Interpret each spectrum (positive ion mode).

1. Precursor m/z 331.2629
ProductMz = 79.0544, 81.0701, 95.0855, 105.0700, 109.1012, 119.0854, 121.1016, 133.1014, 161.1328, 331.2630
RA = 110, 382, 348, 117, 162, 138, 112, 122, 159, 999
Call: The ion is C22H35O2+. Estimated probability 1.00. Elutes at 7.9 min.
Annotated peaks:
- 79.0544 C6H7+
- 81.0701 C6H9+
- 95.0855 C7H11+
- 105.0700 C8H9+
- 109.1012 C8H13+
- 119.0854 C9H11+
- 121.1016 C9H13+
- 133.1014 C10H13+
- 161.1328 C12H17+
- 331.2630 precursor

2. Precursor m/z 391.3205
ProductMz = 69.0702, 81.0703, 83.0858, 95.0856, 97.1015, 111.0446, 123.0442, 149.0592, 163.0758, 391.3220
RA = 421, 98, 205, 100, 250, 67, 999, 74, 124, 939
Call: The ion is C25H43O3+. Estimated probability 1.00. Elutes at 6.7 min.
Annotated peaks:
- 69.0702 C5H9+
- 81.0703 C6H9+
- 83.0858 C6H11+
- 95.0856 C7H11+
- 97.1015 C7H13+
- 111.0446 C6H7O2+
- 123.0442 C7H7O2+
- 149.0592 C9H9O2+
- 163.0758 C10H11O2+
- 391.3220 precursor
Structure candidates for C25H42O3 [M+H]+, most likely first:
- 1-(3,5-dihydroxyphenyl)nonadecan-2-one, CCCCCCCCCCCCCCCCCC(=O)Cc1cc(O)cc(O)c1: 10%
- OCCCCCCCCCCC=CCCCCCCCc1cc(O)cc(O)c1 (in silico): 3%
- something else: 87%

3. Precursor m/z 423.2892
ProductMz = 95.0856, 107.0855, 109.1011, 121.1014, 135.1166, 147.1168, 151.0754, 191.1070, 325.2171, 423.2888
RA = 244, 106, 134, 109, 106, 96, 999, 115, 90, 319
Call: The ion is C28H39O3+. Estimated probability 0.99. Elutes at 7.5 min.
Annotated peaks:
- 95.0856 C7H11+
- 107.0855 C8H11+
- 109.1011 C8H13+
- 121.1014 C9H13+
- 135.1166 C10H15+
- 147.1168 C11H15+
- 151.0754 C9H11O2+
- 191.1070 C12H15O2+
- 325.2171 C22H29O2+
- 423.2888 precursor

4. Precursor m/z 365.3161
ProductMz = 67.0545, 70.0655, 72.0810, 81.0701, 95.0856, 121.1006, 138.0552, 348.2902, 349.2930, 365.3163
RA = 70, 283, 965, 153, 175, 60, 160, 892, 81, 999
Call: The ion is C22H41N2O2+. Estimated probability 0.99. Elutes at 4.7 min.
Annotated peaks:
- 67.0545 C5H7+
- 70.0655 C4H8N+
- 72.0810 C4H10N+
- 81.0701 C6H9+
- 95.0856 C7H11+
- 121.1006 C9H13+
- 138.0552 C7H8NO2+
- 348.2902 C22H38NO2+
- 365.3163 precursor

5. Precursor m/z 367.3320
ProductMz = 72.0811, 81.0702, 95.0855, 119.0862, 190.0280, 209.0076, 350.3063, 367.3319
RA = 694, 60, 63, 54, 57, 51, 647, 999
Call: The ion is C22H43N2O2+. Estimated probability 0.99. Elutes at 5.0 min.
Annotated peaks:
- 72.0811 C4H10N+
- 81.0702 C6H9+
- 95.0855 C7H11+
- 119.0862 C9H11+
- 350.3063 C22H40NO2+
- 367.3319 precursor

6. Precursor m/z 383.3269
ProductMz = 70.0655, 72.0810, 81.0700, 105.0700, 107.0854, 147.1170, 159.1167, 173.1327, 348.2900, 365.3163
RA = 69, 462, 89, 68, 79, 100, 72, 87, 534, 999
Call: Ion C22H43N2O3+, likely [M+H]+ of C22H42N2O3; structure open. Estimated probability 0.95. Elutes at 4.6 min.
Annotated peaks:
- 70.0655 C4H8N+
- 72.0810 C4H10N+
- 81.0700 C6H9+
- 105.0700 C8H9+
- 107.0854 C8H11+
- 147.1170 C11H15+
- 159.1167 C12H15+
- 173.1327 C13H17+
- 348.2900 C22H38NO2+
- 365.3163 C22H41N2O2+

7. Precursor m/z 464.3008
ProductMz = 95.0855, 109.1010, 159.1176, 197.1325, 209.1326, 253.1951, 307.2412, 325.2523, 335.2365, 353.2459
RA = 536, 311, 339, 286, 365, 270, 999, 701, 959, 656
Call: Ion C26H42NO6+, likely [M+H]+ of C26H41NO6; structure open. Class: Steroids and steroid derivatives. Estimated probability 0.97. Elutes at 4.2 min.
Annotated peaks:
- 95.0855 C7H11+
- 109.1010 C8H13+
- 159.1176 C12H15+
- 197.1325 C15H17+
- 209.1326 C16H17+
- 253.1951 C19H25+
- 307.2412 C23H31+
- 325.2523 C23H33O+
- 335.2365 C24H31O+
Structure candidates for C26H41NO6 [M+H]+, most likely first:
- CC(=CCC(=O)NCC(=O)O)C1CCC2C3C(O)C(O)C4CC(O)CCC4(C)C3CCC12C (in silico): 11%
- something else: 89%

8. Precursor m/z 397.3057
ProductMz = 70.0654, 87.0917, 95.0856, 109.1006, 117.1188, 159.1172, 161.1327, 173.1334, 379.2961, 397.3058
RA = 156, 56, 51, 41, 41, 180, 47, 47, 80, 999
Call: Ion formula probably C22H41N2O4+. Estimated probability 0.84. Elutes at 4.8 min.
Annotated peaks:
- 70.0654 C4H8N+
- 87.0917 C4H11N2+
- 95.0856 C7H11+
- 109.1006 C8H13+
- 159.1172 C12H15+
- 161.1327 C12H17+
- 173.1334 C13H17+
- 379.2961 C22H39N2O3+
- 397.3058 precursor

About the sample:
Organism or sample type: Rattus
Mass spectrometer: Q Exactive
Preparation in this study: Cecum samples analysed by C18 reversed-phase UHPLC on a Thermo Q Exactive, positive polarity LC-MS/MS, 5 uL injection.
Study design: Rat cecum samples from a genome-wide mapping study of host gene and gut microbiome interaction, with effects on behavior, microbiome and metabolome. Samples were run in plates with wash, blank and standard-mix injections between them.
Material: cecum
Method: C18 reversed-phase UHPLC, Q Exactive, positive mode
Dataset: SEED - Rat Cecum
Tags: SEED, CMI, rat, cecum
